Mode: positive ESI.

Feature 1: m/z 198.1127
69.0339 (45, C4H5O+), 84.0445 (10, C4H6NO+), 84.0810 (9, C5H10N+), 86.0602 (9, C4H8NO+), 86.0967 (11, C5H12N+), 95.0493 (12, C6H7O+), 109.0651 (7, C7H9O+ (C3H7NO2 lost)), 113.0597 (7, C6H9O2+ (C4H7NO lost)), 124.0758 (80, C7H10NO+ (C3H6O2 lost)), 138.0915 (48, C8H12NO+ (C2H4O2 lost)), 142.0862 (10, C7H12NO2+ (C3H4O lost)), 152.0708 (11, C8H10NO2+ (C2H6O lost)), 180.1019 (41, C10H14NO2+ (H2O lost)), 198.1126 (100, precursor)
-> Composition C10H16NO3+; not identified further. Estimated probability 0.99. Observed at 1.1 min.

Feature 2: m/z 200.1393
86.0966 (100, C5H12N+), 87.0554 (13, C3H7N2O+), 96.0808 (5, C6H10N+), 98.0237 (11, C4H4NO2+), 99.0555 (4, C4H7N2O+), 113.1073 (5, C6H13N2+ (C3H5NO2 lost)), 138.0914 (20, C8H12NO+ (CH6N2O lost)), 141.1023 (23, C7H13N2O+ (C2H5NO lost)), 155.1180 (30, C8H15N2O+ (CH3NO lost)), 183.1127 (12, C9H15N2O2+ (NH3 lost)), 200.1399 (3, precursor)
-> Composition C9H18N3O2+; not identified further. Likely class: Carboxylic acids and derivatives. Estimated probability 0.95. Observed at 1.2 min.

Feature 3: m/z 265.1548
70.0655 (9, C4H8N+), 72.0811 (4), 84.0809 (96, C5H10N+), 91.0542 (9, C7H7+), 120.0808 (100, C8H10N+), 130.0863 (6, C6H12NO2+), 202.1227 (52, C13H16NO+ (CH5NO2 lost)), 219.1493 (5, C13H19N2O+ (CH2O2 lost)), 265.1549 (23, precursor)
-> Ion C14H21N2O3+, likely [M+H]+ of C14H20N2O3; structure open. Likely class: Carboxylic acids and derivatives. Estimated probability 0.98. Observed at 1.3 min.
Ranked candidates for C14H20N2O3 [M+H]+: 0.21 2-amino-6-[(2-phenylacetyl)amino]hexanoic acid, NC(CCCCNC(=O)Cc1ccccc1)C(=O)O (in silico); 0.79 none of these

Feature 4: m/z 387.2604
55.0548 (3), 70.0654 (6, C4H8N+), 72.0811 (100, C4H10N+), 84.0809 (9, C5H10N+), 86.0966 (4, C5H12N+), 129.1022 (4), 171.1493 (53, C9H19N2O+), 189.1235 (40, C8H17N2O3+), 199.1441 (43, C10H19N2O2+), 298.2126 (4)
-> Ion C18H35N4O5+, likely [M+H]+ of C18H34N4O5; structure open. Estimated probability 0.99. Observed at 1.3 min.
Ranked candidates for C18H34N4O5 [M+H]+: 0.14 CC(NC(=O)C(NC(=O)C(NC(=O)C(N)C(C)C)C(C)C)C(C)C)C(=O)O (in silico); 0.86 none of these

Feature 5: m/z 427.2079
84.0809 (7, C5H10N+), 120.0809 (45, C8H10N+), 129.1023 (17, C6H13N2O+), 156.1385 (15, C9H18NO+), 171.0806 (13, C12H11O+), 196.0969 (19, C10H14NO3+), 198.0916 (32, C13H12NO+), 246.1128 (8, C14H16NO3+), 264.1234 (9, C14H18NO4+), 265.1550 (11, C14H21N2O3+), 297.1600 (13, C18H21N2O2+), 343.1656 (100, C19H23N2O4+ (CH8O4 lost)), 373.1762 (10, C20H25N2O5+ (3 H2O lost)), 391.1868 (26, C20H27N2O6+ (2 H2O lost))
-> Ion C20H31N2O8+, likely [M+H]+ of C20H30N2O8; structure open. Likely class: Carboxylic acids and derivatives. Estimated probability 0.98. Observed at 1.3 min.
Ranked candidates for C20H30N2O8 [M+H]+: 0.13 CC(C)C(NC(=O)C(Cc1ccccc1)NCC(=O)C(O)C(O)C(O)CO)C(=O)O (in silico); 0.87 none of these

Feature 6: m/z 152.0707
79.0544 (8, C6H7+ (C2H3NO2 lost)), 95.0492 (44, C6H7O+ (C2H3NO lost)), 107.0492 (85, C7H7O+ (CH3NO lost)), 135.0441 (100, C8H7O2+ (NH3 lost)), 152.0707 (20, precursor)
-> Composition C8H10NO2+; not identified further. Estimated probability 1.00. Observed at 1.3 min.

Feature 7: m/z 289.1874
70.0655 (21, C4H8N+), 71.0495 (8, C4H7O+), 84.0809 (6, C5H10N+), 86.0965 (10, C5H12N+), 98.0601 (9, C5H8NO+), 116.0706 (5, C5H10NO2+), 130.0865 (7, C6H12NO2+), 130.0976 (18, C5H12N3O+), 158.0925 (5, C6H12N3O2+), 176.1031 (94, C6H14N3O3+), 184.1333 (6, C10H18NO2+), 229.1548 (6, C11H21N2O3+ (CH4N2O lost)), 230.1389 (14, C11H20NO4+ (CH5N3 lost)), 289.1872 (100, precursor)
-> Level 3: related to the [M+H]+ ion of isoleucylarginine, CCC(C)C(N)C(=O)NC(CCCN=C(N)N)C(=O)O, with +O -HN (+0.9840 Da). That gives C12H24N4O4 ([M+H]+). Treat the relationship as a lead only. Observed at 1.4 min.

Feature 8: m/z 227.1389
69.0702 (4, C5H9+), 70.0654 (4), 86.0966 (8, C5H12N+), 113.0710 (8, C5H9N2O+), 124.1122 (6, C8H14N+), 153.1387 (34, C9H17N2+ (C2H2O3 lost)), 164.1072 (6, C10H14NO+ (CH5NO2 lost)), 181.1336 (100, C10H17N2O+ (CH2O2 lost)), 209.1286 (33, C11H17N2O2+ (H2O lost)), 210.1125 (8, C11H16NO3+ (NH3 lost)), 227.1391 (47, precursor)
-> Ion C11H19N2O3+, likely [M+H]+ of C11H18N2O3; structure open. Estimated probability 0.93. Observed at 1.4 min.

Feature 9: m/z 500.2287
56.0500 (22, C3H6N+), 70.0655 (20, C4H8N+), 104.0529 (47, C4H10NS+), 116.0707 (72, C5H10NO2+), 153.0661 (8, C7H9N2O2+), 195.0765 (60, C9H11N2O3+), 212.1026 (9, C9H14N3O3+), 237.0984 (25, C10H13N4O3+), 254.1251 (28, C10H16N5O3+), 292.1406 (17, C13H18N5O3+), 357.1705 (10, C14H25N6O3S+), 385.1654 (7, C15H25N6O4S+), 403.1760 (19, C15H27N6O5S+ (C5H7NO lost)), 500.2289 (100, precursor)
-> Ion C20H34N7O6S+, likely [M+H]+ of C20H33N7O6S; structure open. Estimated probability 0.91. Observed at 1.4 min.

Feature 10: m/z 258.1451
84.0446 (12, C4H6NO+), 84.0810 (55, C5H10N+), 99.0554 (9, C4H7N2O+), 129.1023 (100, C6H13N2O+), 130.0652 (11, C9H8N+), 187.0867 (40, C11H11N2O+ (H9NO3 lost)), 195.1128 (13, C10H15N2O2+ (CH5NO2 lost)), 213.0219 (10), 222.1240 (10, C11H16N3O2+ (2 H2O lost)), 223.1079 (20, C11H15N2O3+ (H2O + NH3 lost)), 240.1024 (18), 240.1345 (31, C11H18N3O3+ (H2O lost)), 241.1184 (37, C11H17N2O4+ (NH3 lost)), 258.1455 (65, precursor)
-> Best ion formula, uncertain: C11H20N3O4+. Another ion of the same compound would help confirm this. Estimated probability 0.90. Observed at 1.5 min.

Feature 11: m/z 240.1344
84.0446 (12, C4H6NO+), 84.0809 (23, C5H10N+), 129.1023 (100, C6H13N2O+), 139.0868 (4), 168.1020 (4), 194.1173 (5), 196.1331 (4), 205.0976 (3), 222.1246 (9, C11H16N3O2+ (H2O lost)), 240.1343 (21, precursor)
-> Composition C11H18N3O3+; not identified further. Estimated probability 0.91. May be an in-source fragment of scan 10. Observed at 1.5 min.

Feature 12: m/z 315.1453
83.0606 (100, C4H7N2+), 128.0818 (4), 129.0659 (7, C5H9N2O2+), 152.0820 (3), 159.0917 (5, C10H11N2+), 188.0707 (10, C11H10NO2+), 252.1137 (4), 269.1398 (15, C15H17N4O+ (CH2O2 lost)), 315.1453 (92, precursor)
-> Composition C16H19N4O3+; not identified further. Likely class: Carboxylic acids and derivatives. Estimated probability 0.99. Observed at 1.5 min.

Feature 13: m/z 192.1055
61.0112 (30, C2H5S+), 69.0703 (98, C5H9+), 73.0652 (16, C4H9O+), 77.0059 (27, C2H5OS+), 87.0266 (8, C4H7S+), 97.0649 (32, C6H9O+ (C2H9NOS lost)), 115.0755 (72, C6H11O2+ (C2H7NS lost)), 132.0446 (9), 146.0601 (28), 162.0553 (9), 164.0614 (12), 174.0544 (8), 175.0789 (100, C8H15O2S+ (NH3 lost)), 192.1015 (14)
-> Composition C8H18NO2S+; not identified further. Estimated probability 1.00. Observed at 1.6 min.

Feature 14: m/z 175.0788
61.0111 (24, C2H5S+), 69.0703 (100, C5H9+), 73.0651 (18, C4H9O+), 87.0265 (4, C4H7S+ (C4H8O2 lost)), 97.0649 (16, C6H9O+ (C2H6OS lost)), 115.0755 (15, C6H11O2+ (C2H4S lost))
-> Composition C8H15O2S+; not identified further. Estimated probability 0.94. Observed at 1.6 min.

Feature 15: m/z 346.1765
86.0966 (45, C5H12N+), 144.0809 (8, C10H10N+), 146.0601 (27, C9H8NO+), 158.0601 (8, C10H8NO+), 159.0918 (24, C10H11N2+), 171.0918 (16, C11H11N2+), 187.0867 (100, C11H11N2O+), 188.0707 (62, C11H10NO2+), 205.0975 (9, C11H13N2O2+), 233.0924 (76, C12H13N2O3+), 272.1031 (9, C14H14N3O3+ (C4H10O lost)), 290.1138 (8, C14H16N3O4+ (C4H8 lost)), 328.1661 (8, C18H22N3O3+ (H2O lost)), 346.1768 (12, precursor)
-> Ion C18H24N3O4+, likely [M+H]+ of C18H23N3O4; structure open. Likely class: Carboxylic acids and derivatives. Estimated probability 0.89. Observed at 1.7 min.

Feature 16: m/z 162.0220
55.0184 (3), 68.0498 (10, C4H6N+ (CH2O3S lost)), 73.0287 (5, C3H5O2+ (C2H3NOS lost)), 74.0062 (18, C2H4NS+ (C3H4O3 lost)), 74.0240 (24, C2H4NO2+ (C3H4OS lost)), 74.9902 (7, C2H3OS+ (C3H5NO2 lost)), 92.0165 (10, C2H6NOS+ (C3H2O2 lost)), 102.9849 (5, C3H3O2S+ (C2H5NO lost)), 116.0165 (100, C4H6NOS+ (CH2O2 lost)), 120.0114 (21, C3H6NO2S+ (C2H2O lost)), 120.9954 (58, C3H5O3S+ (C2H3N lost)), 162.0220 (80, precursor)
-> Composition C5H8NO3S+; not identified further. Likely class: Carboxylic acids and derivatives. Estimated probability 1.00. Observed at 1.7 min.

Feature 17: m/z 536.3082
84.0810 (47, C5H10N+), 86.0966 (33, C5H12N+), 101.1074 (3), 129.1023 (100, C6H13N2O+), 147.1129 (5, C6H15N2O2+), 215.1393 (9, C10H19N2O3+), 222.1241 (3), 240.1345 (14, C11H18N3O3+), 243.1341 (4, C11H19N2O4+), 277.1548 (5, C15H21N2O3+), 294.1815 (22, C15H24N3O3+), 536.3080 (6, precursor)
-> Ion C26H42N5O7+, likely [M+H]+ of C26H41N5O7; structure open. Estimated probability 0.98. Observed at 1.8 min.
Ranked candidates for C26H41N5O7 [M+H]+: 0.20 CCC(C)C(N)C(=O)NC(CCC(=O)O)C(=O)NC(CCCCN)C(=O)NC(Cc1ccccc1)C(=O)O (in silico); 0.80 none of these

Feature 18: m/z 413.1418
70.0655 (5), 84.0809 (3), 86.0965 (4), 120.0656 (17, C4H10NO3+ (*NC(C(=O)O)C(C)O)), 136.0619 (100, C5H6N5+ protonated adenine), 162.0412 (79, C6H4N5O+), 268.1039 (4), 281.0995 (69, C10H13N6O4+ (*n1cnc2c(NC(=O)NC(C(=O)O)C(C)O)ncnc21))
-> N6-Threonylcarbamoyladenosine, C15H20N6O8, [M+H]+, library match (level 2). SMILES CC(O)C(NC(=O)Nc1ncnc2c1ncn2C1OC(CO)C(O)C1O)C(=O)O. (Nucleosides, nucleotides, and analogues / Purine nucleosides). Observed at 1.9 min.

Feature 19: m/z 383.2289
70.0655 (100, C4H8N+), 72.0811 (3), 84.0809 (6, C5H10N+), 86.0966 (8, C5H12N+), 127.0867 (27, C6H11N2O+), 155.0816 (38, C7H11N2O2+), 183.1494 (5, C10H19N2O+), 229.1550 (76, C11H21N2O3+), 286.1764 (18, C13H24N3O4+ (C5H7NO lost)), 383.2299 (19, precursor)
-> Ion C18H31N4O5+, likely [M+H]+ of C18H30N4O5; structure open. Likely class: Polypeptides. Estimated probability 0.99. Observed at 1.9 min.
Ranked candidates for C18H30N4O5 [M+H]+: 0.13 CCC(C)C(NC(=O)C1CCCN1C(=O)CNC(=O)C1CCCN1)C(=O)O (in silico); 0.05 CC(C)CC(NC(=O)C1CCCN1C(=O)CNC(=O)C1CCCN1)C(=O)O (in silico); 0.82 none of these

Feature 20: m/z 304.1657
84.0810 (100, C5H10N+), 130.0653 (25, C9H8N+), 130.0862 (10, C6H12NO2+), 147.1129 (5, C6H15N2O2+), 158.0603 (3), 241.1338 (44, C15H17N2O+ (CH5NO2 lost)), 304.1659 (24, precursor)
-> Ion C16H22N3O3+, likely [M+H]+ of C16H21N3O3; structure open. Likely class: Carboxylic acids and derivatives. Estimated probability 0.94. Observed at 2.0 min.
Ranked candidates for C16H21N3O3 [M+H]+: 0.32 Indole-3-acetyl-epsilon-lysine, NC(CCCCNC(=O)Cc1c[nH]c2ccccc12)C(=O)O; 0.68 none of these

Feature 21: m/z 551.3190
70.0655 (64, C4H8N+), 86.0966 (27, C5H12N+), 116.0707 (16, C5H10NO2+), 180.1131 (8, C9H14N3O+), 181.0972 (9, C9H13N2O2+), 208.1082 (30, C10H14N3O2+), 209.0922 (9, C10H13N2O3+), 211.1442 (7, C11H19N2O2+), 213.1235 (100, C10H17N2O3+), 226.1187 (8, C10H16N3O3+), 276.1709 (9, C15H22N3O2+), 322.1763 (13, C16H24N3O4+), 339.2030 (17, C16H27N4O4+), 533.3087 (9, C26H41N6O6+ (H2O lost))
-> Ion C26H43N6O7+, likely [M+H]+ of C26H42N6O7; structure open. Estimated probability 0.99. Observed at 2.0 min.
Ranked candidates for C26H42N6O7 [M+H]+: 0.08 CC(C)CC(NC(=O)C1CCCN1C(=O)C(N)CCC(N)=O)C(=O)N1CCCC1C(=O)N1CCCC1C(=O)O (in silico); 0.03 CCC(C)C(NC(=O)C(CCC(N)=O)NC(=O)C1CCCN1)C(=O)N1CCCC1C(=O)N1CCCC1C(=O)O (in silico); 0.03 CCC(C)C(NC(=O)C1CCCN1C(=O)C(N)CCC(N)=O)C(=O)N1CCCC1C(=O)N1CCCC1C(=O)O (in silico); 0.86 none of these

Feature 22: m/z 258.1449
84.0446 (14, C4H6NO+), 84.0810 (63, C5H10N+), 111.0918 (3), 112.0758 (8, C6H10NO+), 129.1023 (100, C6H13N2O+), 139.0502 (8, C6H7N2O2+), 167.0454 (5), 195.1130 (16, C10H15N2O2+ (CH5NO2 lost)), 222.1239 (9, C11H16N3O2+ (2 H2O lost)), 223.1081 (23, C11H15N2O3+ (H2O + NH3 lost)), 240.1346 (28, C11H18N3O3+ (H2O lost)), 241.1184 (37, C11H17N2O4+ (NH3 lost)), 258.1451 (68, precursor)
-> Composition C11H20N3O4+; not identified further. Likely class: Carboxylic acids and derivatives. Estimated probability 1.00. Observed at 2.0 min.

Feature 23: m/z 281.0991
69.0703 (5, C5H9+), 74.0062 (11, C2H4NS+), 86.0966 (100, C5H12N+), 92.0166 (4), 122.0093 (13, C3H8NS2+), 132.1020 (4, C6H14NO2+), 136.0619 (5), 136.0758 (4), 140.1071 (9, C8H14NO+), 141.1023 (4), 186.1126 (6, C9H16NO3+ (CH5NS2 lost)), 216.0692 (6, C9H14NO3S+ (CH7NS lost)), 233.0958 (18, C9H17N2O3S+ (CH4S lost)), 281.0991 (3, precursor)
-> Ion C10H21N2O3S2+, likely [M+H]+ of C10H20N2O3S2; structure open. Estimated probability 0.94. Observed at 2.1 min.
Ranked candidates for C10H20N2O3S2 [M+H]+: 0.15 CCC(C)C(NC(=O)C(N)CSSC)C(=O)O (in silico); 0.05 CSSCC(N)C(=O)NC(CC(C)C)C(=O)O (in silico); 0.80 none of these

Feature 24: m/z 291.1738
84.0810 (35, C5H10N+), 86.0966 (3), 132.0843 (100, C6H14NS+), 291.1740 (14, precursor)
-> Ion C13H27N2O3S+, likely [M+H]+ of C13H26N2O3S; structure open. Likely class: Carboxylic acids and derivatives. Estimated probability 1.00. Observed at 2.1 min.

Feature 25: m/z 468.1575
70.0655 (36, C4H8N+), 84.0809 (13, C5H10N+), 86.0966 (73, C5H12N+), 138.0915 (6, C8H12NO+), 140.0707 (13, C7H10NO2+), 141.1022 (12, C7H13N2O+), 151.9836 (9), 155.1180 (23, C8H15N2O+), 183.1129 (27, C9H15N2O2+), 200.1394 (100, C9H18N3O2+), 211.1080 (5, C10H15N2O3+), 228.1345 (21, C10H18N3O3+), 241.0312 (25), 354.1151 (6, C12H24N3O5S2+)
-> Ion C16H30N5O7S2+, likely [M+H]+ of C16H29N5O7S2; structure open. Likely class: Carboxylic acids and derivatives. Estimated probability 1.00. Observed at 2.1 min.
Ranked candidates for C16H29N5O7S2 [M+H]+: 0.13 CC(C)CC(NC(=O)C(N)CC(N)=O)C(=O)NC(CSSCC(N)C(=O)O)C(=O)O (in silico); 0.05 CCC(C)C(NC(=O)C(N)CC(N)=O)C(=O)NC(CSSCC(N)C(=O)O)C(=O)O (in silico); 0.82 none of these

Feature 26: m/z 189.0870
60.0449 (23, C2H6NO+), 70.0655 (5, C4H8N+), 74.0604 (17, C3H8NO+), 98.0601 (30, C5H8NO+ (C2H5NO3 lost)), 116.0707 (100, C5H10NO2+ (C2H3NO2 lost)), 143.0816 (17, C6H11N2O2+ (CH2O2 lost)), 161.0922 (6, C6H13N2O3+ (CO lost))
-> Composition C7H13N2O4+; not identified further. Estimated probability 0.99. Observed at 2.1 min.

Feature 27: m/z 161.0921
60.0449 (5, C2H6NO+), 70.0655 (11, C4H8N+ (C2H5NO3 lost)), 72.0447 (4), 74.0604 (5, C3H8NO+ (C3H5NO2 lost)), 88.0758 (5, C4H10NO+ (C2H3NO2 lost)), 98.0602 (37, C5H8NO+ (CH5NO2 lost)), 116.0707 (100, C5H10NO2+ (CH3NO lost)), 118.0652 (7), 143.0816 (4, C6H11N2O2+ (H2O lost)), 144.0445 (4)
-> Ion C6H13N2O3+, likely [M+H]+ of C6H12N2O3; structure open. Likely class: Carboxylic acids and derivatives. Estimated probability 0.95. Observed at 2.1 min.
Ranked candidates for C6H12N2O3 [M+H]+: 0.17 3-hydroxy-2-(2-oxopropylamino)propanamide, CC(=O)CNC(CO)C(N)=O; 0.83 none of these

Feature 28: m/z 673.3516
70.0291 (8, C3H4NO+), 84.0446 (13, C4H6NO+), 86.0966 (100, C5H12N+), 101.0711 (10, C4H9N2O+), 130.0500 (19, C5H8NO3+), 147.0766 (51, C5H11N2O3+), 157.1337 (26, C8H17N2O+), 185.0559 (10, C7H9N2O4+), 185.1286 (24, C9H17N2O2+), 230.0776 (18, C8H12N3O5+), 341.1096 (10), 359.1198 (10), 376.1469 (21, C13H22N5O8+), 489.2305 (8, C19H33N6O9+)
-> Ion C28H49N8O11+, likely [M+H]+ of C28H48N8O11; structure open. Estimated probability 0.99. Observed at 2.1 min.

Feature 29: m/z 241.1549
82.0653 (20, C5H8N+), 86.0966 (5, C5H12N+), 127.0866 (6, C6H11N2O+), 128.0707 (9, C6H10NO2+), 139.0866 (5, C7H11N2O+), 167.1544 (11, C10H19N2+ (C2H2O3 lost)), 195.1493 (100, C11H19N2O+ (CH2O2 lost)), 241.1549 (47, precursor)
-> Ion C12H21N2O3+, likely [M+H]+ of C12H20N2O3; structure open. Estimated probability 0.95. Observed at 2.2 min.
Ranked candidates for C12H20N2O3 [M+H]+: 0.13 CCC(C)C(NC(=O)C1=NCCCC1)C(=O)O (in silico); 0.05 CC(C)CC(NC(=O)C1=NCCCC1)C(=O)O (in silico); 0.03 CCC(C)C(NC(=O)C(C)=C1CNC1)C(=O)O; 0.79 none of these

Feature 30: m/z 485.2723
84.0445 (5, C4H6NO+), 84.0809 (100, C5H10N+), 86.0965 (19, C5H12N+), 101.1074 (7, C5H13N2+), 129.1022 (15, C6H13N2O+), 183.1128 (6, C9H15N2O2+), 197.1649 (8, C11H21N2O+), 200.1393 (11, C9H18N3O2+), 240.1343 (9, C11H18N3O3+), 244.0929 (5, C9H14N3O5+), 258.1450 (9, C11H20N3O4+), 457.2770 (5, C20H37N6O6+ (CO lost)), 468.2455 (6, C21H34N5O7+ (NH3 lost)), 485.2719 (8, precursor)
-> Ion C21H37N6O7+, likely [M+H]+ of C21H36N6O7; structure open. Estimated probability 0.98. Observed at 2.2 min.

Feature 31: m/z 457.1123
70.0655 (46, C4H8N+), 81.0337 (32, C5H5O+), 84.0809 (15, C5H10N+), 86.0965 (14), 98.9842 (14, H4O4P+), 99.0441 (24, C5H7O2+), 117.0546 (25, C5H9O3+), 213.1234 (25), 243.0878 (82, C12H11N4O2+ (*n1c2nc(=O)[nH]c(=O)c-2nc2cc(C)c(C)cc21)), 341.1247 (16), 359.1351 (70, C17H19N4O5+ (H3PO4 lost)), 396.0961 (14, C16H19N3O7P+ (CH3NO2 lost)), 439.1016 (100, C17H20N4O8P+ (H2O lost)), 457.1121 (27, precursor)
-> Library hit: flavin mononucleotide; C17H21N4O9P; [M+H]+; Cc1cc2nc3c(=O)[nH]c(=O)nc-3n(CC(O)C(O)C(O)COP(=O)(O)O)c2cc1C. Observed at 2.3 min.

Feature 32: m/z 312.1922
70.0654 (40, C4H8N+), 72.0810 (7, C4H10N+), 84.0446 (9, C4H6NO+), 84.0809 (15, C5H10N+), 86.0965 (60, C5H12N+), 110.0713 (9, C5H8N3+), 114.0550 (13, C5H8NO2+), 116.0706 (14, C5H10NO2+), 120.0808 (12, C8H10N+), 142.0863 (28, C7H12NO2+), 147.0587 (7), 181.0972 (22, C9H13N2O2+), 227.1028 (100, C10H15N2O4+ (C5H11N lost)), 312.1920 (30, precursor)
-> Ion C15H26N3O4+, likely [M+H]+ of C15H25N3O4; structure open. Estimated probability 0.76. Observed at 2.3 min.

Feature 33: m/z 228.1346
70.0655 (9, C4H8N+), 72.0811 (9, C4H10N+), 84.0446 (4, C4H6NO+), 86.0966 (100, C5H12N+), 87.0554 (11, C3H7N2O+), 98.0237 (6, C4H4NO2+), 130.0500 (7, C5H8NO3+ (C5H10N2 lost)), 138.0914 (12, C8H12NO+ (C2H6N2O2 lost)), 141.1023 (16, C7H13N2O+ (C3H5NO2 lost)), 155.1180 (30, C8H15N2O+ (C2H3NO2 lost)), 183.1130 (23, C9H15N2O2+ (CH3NO lost)), 183.1486 (3), 200.1394 (27, C9H18N3O2+ (CO lost))
-> Composition C10H18N3O3+; not identified further. May be an in-source fragment. Estimated probability 0.91. Observed at 2.3 min.

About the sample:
Organism listed for the study: Bacteria
Instrument: Q Exactive
Preparation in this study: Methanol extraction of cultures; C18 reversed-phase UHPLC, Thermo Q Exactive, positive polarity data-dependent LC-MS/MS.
Strain: JB182
Treatment: iron added
Title: Cheese culture extracts 20190516
Tags: cheese, bacteria, siderophore
Accession: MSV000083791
